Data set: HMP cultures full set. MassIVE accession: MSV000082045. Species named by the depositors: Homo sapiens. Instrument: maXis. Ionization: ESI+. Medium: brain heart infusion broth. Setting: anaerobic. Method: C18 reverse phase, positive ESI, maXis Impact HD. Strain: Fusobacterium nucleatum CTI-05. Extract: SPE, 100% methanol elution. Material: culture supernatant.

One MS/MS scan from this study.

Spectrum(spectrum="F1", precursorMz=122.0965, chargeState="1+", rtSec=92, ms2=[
    (122.0942,16.5),
    (106.0760,10.5),
    (105.0700,100.0,"C8H9+ (NH3 lost)"),
    (104.0093,4.0)
])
Ion formula C8H12N+; adduct and structure open.
